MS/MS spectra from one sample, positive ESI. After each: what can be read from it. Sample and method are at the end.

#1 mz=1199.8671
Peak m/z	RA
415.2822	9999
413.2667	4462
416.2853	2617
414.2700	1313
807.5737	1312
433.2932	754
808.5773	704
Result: Not annotated. Retention 4.3 min.

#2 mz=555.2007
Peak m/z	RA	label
431.1489	9999	C26H23O6+
137.0602	9867	C8H9O2+
321.1129	7231	C20H17O4+
399.1224	5888	C25H19O5+
175.0385	5502	C10H7O3+
413.1380	4467	C26H21O5+
291.1018	3835	C19H15O3+
432.1494	3781
199.0761	2724	C13H11O2+
385.1434	2480	C25H21O4+
151.0389	2416	C8H7O3+
371.1270	2124	C24H19O4+
381.1123	2057	C25H17O4+
353.1159	1926	C24H17O3+
400.1269	1885
323.1240	1778
322.1139	1638
147.0427	1597
Result: Ion C33H31O8+, likely [M+H]+ of C33H30O8; structure open. (p = 0.91). Retention 3.4 min.

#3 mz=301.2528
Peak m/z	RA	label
95.0493	9999	C6H7O+
107.0492	2215	C7H7O+
67.0551	2171	C5H7+
81.0699	2070	C6H9+
81.0335	2055	C5H5O+
93.0708	2002	C7H9+
91.0549	1653	C7H7+
131.0856	1575	C10H11+
79.0544	1394	C6H7+
145.1000	1283
95.0858	1274	C7H11+
121.1003	1244	C9H13+
105.0694	1227	C8H9+
107.0855	1060	C8H11+
129.0695	989	C10H9+
117.0701	980	C9H9+
201.1640	885	C15H21+
119.0846	851	C9H11+
Result: The ion is C21H33O+. (p = 0.99). Retention 6.3 min.
Chance of each structure: 2-[(1E,8Z,11Z)-heptadeca-1,8,11-trienyl]furan, CCCCCC=CCC=CCCCCCC=Cc1ccco1 as [M+H]+: 44% | 1,4-Epoxy-16-hydroxyheneicos-1,3,12,14-tetraene, CCCCCC(O)C=CC=CCCCCCCCc1ccco1 as [M+H-H2O]+: 9% | something else: 47%

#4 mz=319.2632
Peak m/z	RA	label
95.0857	9999	C7H11+
93.0697	8695	C7H9+
95.0495	8417	C6H7O+
81.0701	8280	C6H9+
91.0538	6723	C7H7+
85.0289	6552	C4H5O2+
133.1007	6513	C10H13+
105.0701	6137	C8H9+
121.1007	5698	C9H13+
79.0542	5673	C6H7+
131.0853	5107	C10H11+
119.0854	4897	C9H11+
107.0853	4668	C8H11+
135.1168	4516	C10H15+
109.1013	4372	C8H13+
145.1005	3967	C11H13+
113.0597	3759	C6H9O2+
147.1165	3650	C11H15+
Result: The ion is C21H35O2+. (p = 1.00). Retention 6.3 min.

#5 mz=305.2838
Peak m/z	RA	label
95.0856	9999	C7H11+
135.1165	8066	C10H15+
133.1013	7817	C10H13+
121.1009	7704	C9H13+
81.0699	6874	C6H9+
107.0856	5869	C8H11+
93.0701	5771	C7H9+
119.0857	5742	C9H11+
91.0540	5629	C7H7+
147.1168	5556	C11H15+
105.0695	4924	C8H9+
109.1011	3737	C8H13+
161.1329	3708	C12H17+
175.1463	2646
305.2825	2639	precursor
287.2750	2629
149.1334	2396	C11H17+
67.0548	2273	C5H7+
Result: The ion is C21H37O+. (p = 1.00). Retention 5.8 min.

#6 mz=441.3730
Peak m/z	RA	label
163.1483	9999	C12H19+
203.1797	9608	C15H23+
161.1323	8451	C12H17+
229.1953	8129	C17H25+
175.1480	8002	C13H19+
135.1167	7328	C10H15+
121.1011	7089	C9H13+
95.0857	6908	C7H11+
149.1321	6396	C11H17+
215.1795	6220	C16H23+
133.1011	6078	C10H13+
147.1170	6010	C11H15+
107.0854	5678	C8H11+
189.1637	5414	C14H21+
423.3626	5244	C30H47O+
109.1012	5205	C8H13+
201.1637	4902	C15H21+
119.0858	4653	C9H11+
Result: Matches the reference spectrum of Soyaspongenol C. Formula C30H48O2, ion [M+H]+, structure CC1(C)C=CC2(C)CCC3(C)C(=CCC4C5(C)CCC(O)C(C)(CO)C5CCC43C)C2C1. Retention 5.6 min.

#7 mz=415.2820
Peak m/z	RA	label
357.2789	9999	C24H37O2+
415.2822	7524	precursor
135.1163	4126	C10H15+
161.1323	3684	C12H17+
147.1156	3447
119.0858	2245	C9H11+
133.0997	2241
358.2831	2116
175.1467	1948
149.1332	1648	C11H17+
109.1015	1620	C8H13+
121.1018	1572	C9H13+
321.2550	1560
339.2661	1527	C22H36NaO+
235.1699	1516	C15H23O2+
247.1691	1423	C16H23O2+
261.1852	1360	C17H25O2+
215.1771	1215
Result: [M+Na]+ of C24H40O4: ChenoDeoxyCholic acid, CC(CCC(=O)O)C1CCC2C3C(O)CC4CC(O)CCC4(C)C3CCC12C, or an isomer much like it. Likely class: Steroids and steroid derivatives. (p = 0.91). Retention 3.9 min.
Chance of each structure for C24H40O4 [M+Na]+: Deoxycholic acid, CC(CCC(=O)O)C1CCC2C3CCC4CC(O)CCC4(C)C3CC(O)C12C: 30% | ChenoDeoxyCholic acid, CC(CCC(=O)O)C1CCC2C3C(O)CC4CC(O)CCC4(C)C3CCC12C: 6% | CC(CCC(=O)O)C1CCC2C3CCC4CC(O)CCC4(C)C3C(O)CC12C: 5% | Hyodeoxycholic acid, CC(CCC(=O)O)C1CCC2C3CC(O)C4CC(O)CCC4(C)C3CCC12C: 3% | something else: 56%

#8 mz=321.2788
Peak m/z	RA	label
95.0855	9999	C7H11+
81.0700	8998	C6H9+
93.0700	5732	C7H9+
321.2793	5537	precursor
91.0545	4536	C7H7+
109.1011	3994	C8H13+
105.0696	3554	C8H9+
113.0591	3464	C6H9O2+
133.1011	3379	C10H13+
79.0544	3322	C6H7+
107.0851	3305	C8H11+
121.1013	3108	C9H13+
67.0549	3076	C5H7+
87.0445	2851	C4H7O2+
135.1166	2534	C10H15+
81.0336	2342	C5H5O+
147.1171	2258	C11H15+
131.0851	2191	C10H11+
Result: The ion is C21H37O2+. (p = 1.00). Retention 5.9 min.

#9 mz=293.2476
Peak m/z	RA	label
113.0594	9999	C6H9O2+
95.0499	4987	C6H7O+
95.0838	1176
67.0537	696	C5H7+
135.1161	570	C10H15+
81.0710	479
121.1009	470	C9H13+
111.0803	416	C7H11O+
119.0857	407	C9H11+
293.2481	402	precursor
Result: The ion is C19H33O2+. (p = 0.98). Retention 5.5 min.
Chance of each structure for C19H32O2 [M+H]+: 2-methyl-4-tetradec-13-enyl-2H-furan-5-one, C=CCCCCCCCCCCCCC1=CC(C)OC1=O: 7% | something else: 93%

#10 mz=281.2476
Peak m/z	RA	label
81.0697	9999	C6H9+
95.0858	7231	C7H11+
109.1018	3974	C8H13+
123.1161	3913	C9H15+
71.0857	3549	C5H11+
79.0552	3527	C6H7+
133.1011	3410	C10H13+
107.0854	3061	C8H11+
105.0700	2450	C8H9+
91.0541	2234	C7H7+
141.1264	2115	C9H17O+
119.0861	2085	C9H11+
97.1014	1896	C7H13+
121.1018	1731	C9H13+
67.0560	1705
93.0704	1520	C7H9+
83.0854	1402	C6H11+
69.0706	1377	C5H9+
Result: The ion is C18H33O2+. Likely class: Fatty Acyls. (p = 1.00). Retention 5.7 min.

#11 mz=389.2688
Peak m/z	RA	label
325.2526	9999	C23H33O+
147.1168	7070	C11H15+
145.1009	3361	C11H13+
199.1483	2448	C15H19+
213.1631	2420	C16H21+
307.2415	2325	C23H31+
326.2562	2262
353.2477	2246	C24H33O2+
371.2574	1947	C24H35O3+
335.2365	1682	C24H31O+
159.1171	1634	C12H15+
161.1331	1577	C12H17+
211.1485	1366	C16H19+
197.1322	1304	C15H17+
133.1010	1263	C10H13+
309.2585	1055	C23H33+
119.0854	1054	C9H11+
229.1589	966	C16H21O+
Result: The ion is C24H37O4+. Likely class: Steroids and steroid derivatives. (p = 1.00). Retention 4.0 min.

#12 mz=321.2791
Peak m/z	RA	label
95.0854	9999	C7H11+
131.0858	7758	C10H11+
107.0853	7001	C8H11+
121.1012	6733	C9H13+
81.0707	6557	C6H9+
105.0697	6381	C8H9+
93.0697	6279	C7H9+
145.1012	6137	C11H13+
109.1012	6059	C8H13+
79.0546	5395	C6H7+
85.0288	4592	C4H5O2+
133.1021	4443	C10H13+
119.0853	4235	C9H11+
91.0550	3547	C7H7+
123.1170	3147	C9H15+
135.1166	3137	C10H15+
159.1167	3120	C12H15+
147.1159	2756	C11H15+
Result: The ion is C21H37O2+. (p = 1.00). Retention 6.6 min.

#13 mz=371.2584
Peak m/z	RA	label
147.1170	9999	C11H15+
325.2522	7895	C23H33O+
145.1018	4604	C11H13+
199.1459	3486
307.2412	2500	C23H31+
197.1322	2198	C15H17+
353.2502	2192
213.1640	2116	C16H21+
157.1009	2099	C12H13+
211.1519	1931
107.0847	1914	C8H11+
161.1320	1880	C12H17+
326.2570	1861
165.1258	1827
119.0856	1815	C9H11+
185.1333	1752	C14H17+
105.0708	1345	C8H9+
173.1331	1305	C13H17+
Result: The ion is C24H35O3+. Likely class: Steroids and steroid derivatives. (p = 1.00). Retention 4.0 min.
Chance of each structure for C24H34O3 [M+H]+: CC(CCC(=O)O)C1CCC2C3C=CC4C=CCCC4(C)C3CC(=O)C12C (in silico): 10% | 3-Oxo-5beta-chola-8(14),11-dien-24-oic Acid, CC(CCC(=O)O)C1CCC2=C3CCC4CC(=O)CCC4(C)C3C=CC21C: 4% | something else: 86%

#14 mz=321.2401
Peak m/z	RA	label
321.2398	9999	precursor
95.0855	6210	C7H11+
93.0698	4133	C7H9+
109.1015	4021	C8H13+
81.0701	3481	C6H9+
121.1008	3332	C9H13+
91.0536	2998	C7H7+
135.1165	2961	C10H15+
113.0607	2585
107.0856	2522	C8H11+
133.1011	2264	C10H13+
105.0697	1877	C8H9+
147.1158	1857	C11H15+
69.0704	1814	C5H9+
95.0487	1555	C6H7O+
67.0556	1540
149.1325	1467	C11H17+
87.0443	1461	C4H7O2+
Result: The ion is C18H34NaO3+. (p = 0.90). Retention 5.8 min.
Chance of each structure for C18H34O3 [M+Na]+: rosaprostol, CCCCCCC1CCC(O)C1CCCCCCC(=O)O: 6% | something else: 94%

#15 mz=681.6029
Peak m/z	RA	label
323.2947	9999	C21H39O2+
135.1165	5268	C10H15+
287.2735	4848	C21H35+
121.1007	4616	C9H13+
95.0861	3835	C7H11+
305.2841	3308	C21H37O+
109.1013	2934	C8H13+
324.2988	2429
622.0325	2392
364.2893	2376
175.1480	2341	C13H19+
123.1163	2333	C9H15+
161.1320	2171	C12H17+
133.1021	2091	C10H13+
363.2861	2052
149.1309	2040
107.0854	1988	C8H11+
205.1953	1979	C15H25+
Result: The ion is C42H81O6+. (p = 0.98). Retention 5.8 min.

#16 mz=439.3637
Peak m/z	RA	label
439.3637	9999	precursor
158.0928	4148	C6H12N3O2+
175.1199	2820
380.3179	2043
160.0962	1766	C7H14NO3+
112.0866	1390	C5H10N3+
142.0864	1224	C7H12NO2+
116.0716	1109
381.3182	990
422.3348	793
115.0863	772	C5H11N2O+
95.0855	746	C7H11+
130.0976	721	C5H12N3O+
109.0984	644
119.0845	512	C9H11+
113.0902	456
135.1150	456
121.0986	439
Result: Ion C24H47N4O3+, likely [M+H]+ of C24H46N4O3; structure open. Likely class: Carboxylic acids and derivatives. (p = 0.95). Retention 4.9 min.

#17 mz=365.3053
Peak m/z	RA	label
95.0850	9999	C7H11+
121.1008	7778	C9H13+
93.0702	5654	C7H9+
135.1166	5571	C10H15+
109.1009	5473	C8H13+
107.0853	4065	C8H11+
81.0706	3967	C6H9+
133.1012	3269	C10H13+
79.0541	2883	C6H7+
91.0547	2444	C7H7+
105.0698	2240	C8H9+
119.0855	2012	C9H11+
83.0859	1847	C6H11+
149.1315	1808	C11H17+
147.1167	1715	C11H15+
175.1470	1572
123.1164	1561	C9H15+
161.1308	1327
Result: The ion is C23H41O3+. (p = 1.00). Retention 6.5 min.

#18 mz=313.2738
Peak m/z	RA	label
95.0854	9999	C7H11+
81.0700	6191	C6H9+
121.1008	6064	C9H13+
93.0690	5917	C7H9+
133.1009	5395	C10H13+
105.0698	4843	C8H9+
109.1017	4643	C8H13+
91.0547	4514	C7H7+
135.1166	4445	C10H15+
107.0856	4157	C8H11+
147.1170	4038	C11H15+
119.0849	3991	C9H11+
79.0541	3496	C6H7+
67.0544	2356	C5H7+
295.2639	2154	C19H35O2+
83.0850	1998	C6H11+
113.0602	1721	C6H9O2+
123.1173	1689	C9H15+
Result: Ion C19H37O3+, likely [M+H]+ of C19H36O3; structure open. (p = 0.77). Retention 5.2 min.

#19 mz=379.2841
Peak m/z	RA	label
113.0598	9999	C6H9O2+
95.0490	5795	C6H7O+
135.1168	1799	C10H15+
95.0855	1587	C7H11+
93.0698	1213	C7H9+
121.1014	1169	C9H13+
131.0858	1006	C10H11+
91.0543	960	C7H7+
81.0698	906	C6H9+
133.1008	900	C10H13+
145.1006	882	C11H13+
107.0858	881	C8H11+
119.0850	849	C9H11+
105.0696	830	C8H9+
114.0626	820
79.0547	743	C6H7+
109.1012	726	C8H13+
147.1163	707	C11H15+
Result: Ion formula probably C23H39O4+. (p = 0.71). Retention 6.4 min.

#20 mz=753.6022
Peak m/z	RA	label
359.2951	9999	C24H39O2+
360.2983	2859
341.2847	1837	C24H37O+
149.1323	1066	C11H17+
323.2742	1063	C24H35+
195.1379	1023	C12H19O2+
163.1482	937	C12H19+
263.2003	832	C17H27O2+
135.1171	745	C10H15+
249.1854	730	C16H25O2+
177.1637	704	C13H21+
209.1539	652	C13H21O2+
751.4810	531
342.2876	504
191.1788	406	C14H23+
277.2160	400	C18H29O2+
Result: The ion is C48H81O6+. (p = 1.00). Retention 5.3 min.

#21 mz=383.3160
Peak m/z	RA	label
95.0858	9999	C7H11+
135.1166	7665	C10H15+
121.1012	7338	C9H13+
93.0697	6176	C7H9+
81.0700	5288	C6H9+
109.1014	5248	C8H13+
107.0857	4314	C8H11+
79.0545	4172	C6H7+
133.1011	3244	C10H13+
161.1318	2888	C12H17+
147.1169	2824	C11H15+
105.0702	2717	C8H9+
91.0530	2396
119.0852	2044	C9H11+
149.1304	1937
175.1476	1926	C13H19+
123.1164	1903	C9H15+
83.0852	1865	C6H11+
Result: Ion C23H43O4+, likely [M+H]+ of C23H42O4; structure open. (p = 0.95). Retention 6.5 min.

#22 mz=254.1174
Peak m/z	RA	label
224.0710	9999	C14H10NO2+
222.0912	4265	C15H12NO+
254.1186	2448	precursor
239.0932	1904	C15H13NO2+•
237.1163	1182
225.0730	1155
223.0966	848
226.0833	665
211.0649	464
196.0727	407
Result: Ion C16H16NO2+, likely [M+H]+ of C16H15NO2; structure open. (p = 0.97). Retention 3.5 min.
Chance of each structure for C16H15NO2 [M+H]+: 5,10-dimethoxy-4-methylbenzo[g]quinoline, COc1c2ccccc2c(OC)c2c(C)ccnc12: 8% | 7-methoxy-9,9-dimethylacridin-2-one, COc1ccc2c(c1)C(C)(C)C1=CC(=O)C=CC1=N2: 4% | something else: 88%

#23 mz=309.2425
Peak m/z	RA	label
95.0858	9999	C7H11+
93.0698	6640	C7H9+
81.0702	6606	C6H9+
79.0554	4741
107.0854	4650	C8H11+
109.1016	4260	C8H13+
67.0542	4240	C5H7+
91.0540	2995	C7H7+
135.1163	2776	C10H15+
105.0689	2510	C8H9+
293.1812	1648
81.0327	1477	C5H5O+
121.1006	1368	C9H13+
77.0378	1012	C6H5+
83.0855	958	C6H11+
69.0710	917
147.1165	793	C11H15+
175.1480	746	C13H19+
Result: The ion is C19H33O3+. (p = 1.00). Retention 4.8 min.
Chance of each structure for C19H34O4 [M+H-H2O]+: Avocadyne Acetate, C#CCCCCCCCCCCCC(O)CC(O)COC(C)=O: 11% | something else: 89%

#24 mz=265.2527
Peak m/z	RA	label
135.1166	9999	C10H15+
95.0854	9794	C7H11+
93.0696	8300	C7H9+
121.1010	7758	C9H13+
81.0704	6738	C6H9+
107.0862	6249	C8H11+
149.1322	5507	C11H17+
109.1010	5473	C8H13+
247.2422	5375	C18H31+
83.0859	5034	C6H11+
79.0539	3889	C6H7+
265.2505	3442	precursor
97.1018	3318	C7H13+
163.1476	3313	C12H19+
97.0649	3198	C6H9O+
177.1626	2597
69.0695	2468	C5H9+
123.1166	2357	C9H15+
Result: The ion is C18H33O+. (p = 1.00). Retention 5.5 min.

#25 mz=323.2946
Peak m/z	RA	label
95.0852	9999	C7H11+
121.1007	6210	C9H13+
81.0703	5244	C6H9+
107.0854	4585	C8H11+
93.0695	4096	C7H9+
109.1018	3447	C8H13+
79.0546	3017	C6H7+
135.1155	2888
91.0546	2717	C7H7+
105.0696	2588	C8H9+
87.0436	2369	C4H7O2+
147.1155	2351
97.1003	2103	C7H13+
161.1305	2103
83.0868	2051
67.0551	2044	C5H7+
119.0844	1857
123.1189	1638
Result: The ion is C21H39O2+. (p = 1.00). Retention 6.4 min.

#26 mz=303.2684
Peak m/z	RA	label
81.0338	9999	C5H5O+
91.0543	5605	C7H7+
95.0854	5248	C7H11+
81.0698	4948	C6H9+
131.0855	4809	C10H11+
93.0698	4787	C7H9+
105.0696	4599	C8H9+
145.1011	4069	C11H13+
79.0543	3786	C6H7+
119.0853	3725	C9H11+
107.0855	3405	C8H11+
133.1008	3161	C10H13+
121.1013	3037	C9H13+
109.1012	2224	C8H13+
159.1159	2174	C12H15+
303.2674	2018	precursor
135.1159	1986	C10H15+
117.0691	1922	C9H9+
Result: The ion is C21H35O+. (p = 1.00). Retention 6.6 min.

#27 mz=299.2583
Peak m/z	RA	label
141.1271	9999	C9H17O+
81.0702	6308	C6H9+
95.0859	4943	C7H11+
123.1165	4387	C9H15+
109.1013	3618	C8H13+
71.0858	3318	C5H11+
107.0856	2754	C8H11+
133.1007	2114	C10H13+
119.0856	1756	C9H11+
83.0858	1752	C6H11+
245.2251	1542
147.1168	1537	C11H15+
161.1315	1506	C12H17+
97.1021	1445	C7H13+
137.1324	1438	C10H17+
79.0545	1304	C6H7+
169.1591	1245	C11H21O+
253.2507	1240
Result: The ion is C18H35O3+. Likely class: Fatty Acyls. (p = 1.00). Retention 5.7 min.

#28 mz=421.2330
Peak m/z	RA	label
421.2337	9999	precursor
321.1447	5834	C12H27NaO6P+
146.9824	4453	C2H5NaO4P+
419.1814	4350
419.2788	4201
221.0552	3271	C6H15NaO5P+
203.0438	1002	C6H13NaO4P+
322.1471	815
361.2769	507
333.1746	491
285.1110	427
247.0743	423
120.9671	419
85.0273	415
337.2130	408	C16H34O5P+
295.1909	354	C17H27O4+
358.2475	312
241.1774	301	C12H26NaO3+
Result: Ion C18H39NaO7P+, likely [M+Na]+ of C18H39O7P; structure open. Likely class: Organic phosphoric acids and derivatives. (p = 0.91). Retention 5.1 min.
Chance of each structure for C18H39O7P [M+Na]+: Tri(butoxyethyl)phosphate, CCCCOCCOP(=O)(OCCOCCCC)OCCOCCCC: 16% | something else: 84%

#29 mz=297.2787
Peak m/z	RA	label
279.2691	9999	C19H35O+
95.0494	9213	C6H7O+
95.0861	6147	C7H11+
297.2779	5722	precursor
93.0700	4670	C7H9+
81.0699	4565	C6H9+
121.1013	3711	C9H13+
79.0545	3300	C6H7+
109.1013	2732	C8H13+
107.0850	2702	C8H11+
87.0455	2408
83.0874	2402
67.0542	2378	C5H7+
81.0341	2231	C5H5O+
105.0693	2164	C8H9+
280.2697	1894
143.0839	1858
91.0542	1717	C7H7+
Result: Ion C19H37O2+, likely [M+H]+ of C19H36O2; structure open. (p = 0.75). Retention 6.3 min.
